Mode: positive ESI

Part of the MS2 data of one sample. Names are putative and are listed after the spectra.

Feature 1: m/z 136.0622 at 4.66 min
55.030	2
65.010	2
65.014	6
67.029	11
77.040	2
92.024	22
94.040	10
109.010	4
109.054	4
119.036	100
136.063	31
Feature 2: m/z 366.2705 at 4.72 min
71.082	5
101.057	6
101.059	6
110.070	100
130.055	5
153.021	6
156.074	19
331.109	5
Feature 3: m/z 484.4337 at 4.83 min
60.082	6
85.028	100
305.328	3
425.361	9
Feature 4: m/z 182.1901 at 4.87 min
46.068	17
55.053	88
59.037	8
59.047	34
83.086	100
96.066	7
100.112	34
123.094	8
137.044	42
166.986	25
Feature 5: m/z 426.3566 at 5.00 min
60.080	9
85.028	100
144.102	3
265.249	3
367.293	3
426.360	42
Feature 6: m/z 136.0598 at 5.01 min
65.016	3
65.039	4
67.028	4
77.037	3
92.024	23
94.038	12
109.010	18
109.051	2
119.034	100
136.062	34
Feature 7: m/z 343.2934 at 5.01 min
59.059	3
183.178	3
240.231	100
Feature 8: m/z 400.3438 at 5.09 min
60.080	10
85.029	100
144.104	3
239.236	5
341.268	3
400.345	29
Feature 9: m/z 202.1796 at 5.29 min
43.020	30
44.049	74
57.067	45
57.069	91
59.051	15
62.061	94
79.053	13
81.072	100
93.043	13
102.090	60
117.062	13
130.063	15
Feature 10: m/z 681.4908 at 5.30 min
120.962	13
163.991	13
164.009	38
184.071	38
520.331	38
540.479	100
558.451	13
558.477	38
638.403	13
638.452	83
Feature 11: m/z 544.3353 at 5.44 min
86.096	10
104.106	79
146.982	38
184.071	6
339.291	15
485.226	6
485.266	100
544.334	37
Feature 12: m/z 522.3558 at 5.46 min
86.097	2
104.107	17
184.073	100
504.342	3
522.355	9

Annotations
1 (136.0622): Composition C5H6N5+; not identified further. Class: Imidazopyrimidines.
Annotated peaks: 65.014 = C3HN2+ (loss of C2H5N3); 67.029 = C3H3N2+ (loss of C2H3N3); 92.024 = C4H2N3+ (loss of CH4N2); 94.040 = C4H4N3+ (loss of CH2N2); 119.036 = C5H3N4+ (loss of NH3); 136.063 = C5H6N5+ precursor
2 (366.2705): C20H36N3O3+; most likely C20H35N3O3 as [M+H]+. No structure assigned. Class: Carboxylic acids and derivatives.
Candidates for C20H35N3O3 [M+H]+, with the chance of each: C14:0 N-Acyl Histidine, CCCCCCCCCCCCCC(=O)NC(Cc1cnc[nH]1)C(=O)O: 0.14; something else: 0.86
Annotated peaks: 101.059 = C5H9O2+; 110.070 = C5H8N3+
3 (484.4337): Composition C29H58NO4+; not identified further. Class: Fatty Acyls.
Annotated peaks: 60.082 = C3H10N+; 85.028 = C4H5O2+; 425.361 = C26H49O4+ (loss of C3H9N)
4 (182.1901): Composition C12H24N+; not identified further. Class: Organonitrogen compounds.
Annotated peaks: 55.053 = C4H7+; 83.086 = C6H11+ (loss of C6H13N); 100.112 = C6H14N+ (loss of C6H10)
5 (426.3566): Composition C25H48NO4+; not identified further. Class: Fatty Acyls.
Annotated peaks: 60.080 = C3H10N+; 85.028 = C4H5O2+; 426.360 = C25H48NO4+ precursor
6 (136.0598): Composition C5H6N5+; not identified further. Class: Imidazopyrimidines.
Annotated peaks: 67.028 = C3H3N2+ (loss of C2H3N3); 92.024 = C4H2N3+ (loss of CH4N2); 94.038 = C4H4N3+ (loss of CH2N2); 119.034 = C5H3N4+ (loss of NH3); 136.062 = C5H6N5+ precursor
7 (343.2934): Composition C19H39N2O3+; not identified further. Class: Carboxylic acids and derivatives.
Annotated peaks: 240.231 = C15H30NO+
8 (400.3438): Composition C23H46NO4+; not identified further. Class: Fatty Acyls.
Annotated peaks: 60.080 = C3H10N+; 85.029 = C4H5O2+; 239.236 = C16H31O+; 400.345 = C23H46NO4+ precursor
9 (202.1796): Composition C11H24NO2+; not identified further.
Candidates for C11H23NO2 [M+H]+, with the chance of each: 4-Hydroxy-1-(2-hydroxyethyl)-2,2,6,6-tetramethylpiperidine, CC1(C)CC(O)CC(C)(C)N1CCO: 0.30; N-(2-hydroxyethyl)nonanamide, CCCCCCCCC(=O)NCCO: 0.25; something else: 0.45
Annotated peaks: 44.049 = C2H6N+; 57.069 = C4H9+; 59.051 = C3H7O+; 62.061 = C2H8NO+; 79.053 = C6H7+; 81.072 = C6H9+; 102.090 = C5H12NO+
10 (681.4908): Composition C36H71N2NaO6P+; not identified further. Class: Organic phosphoric acids and derivatives.
Annotated peaks: 638.452 = C34H66NNaO6P+ (loss of C2H5N)
11 (544.3353): C26H52NNaO7P+; most likely C26H52NO7P as [M+Na]+. No structure assigned. Class: Glycerophospholipids.
Annotated peaks: 86.096 = C5H12N+; 104.106 = C5H14NO+; 146.982 = C2H5NaO4P+; 339.291 = C21H39O3+; 485.266 = C23H43NaO7P+ (loss of C3H9N); 544.334 = C26H52NNaO7P+ precursor
12 (522.3558): Composition C26H53NO7P+; not identified further. Class: Glycerophospholipids.
Annotated peaks: 104.107 = C5H14NO+; 522.355 = C26H53NO7P+ precursor
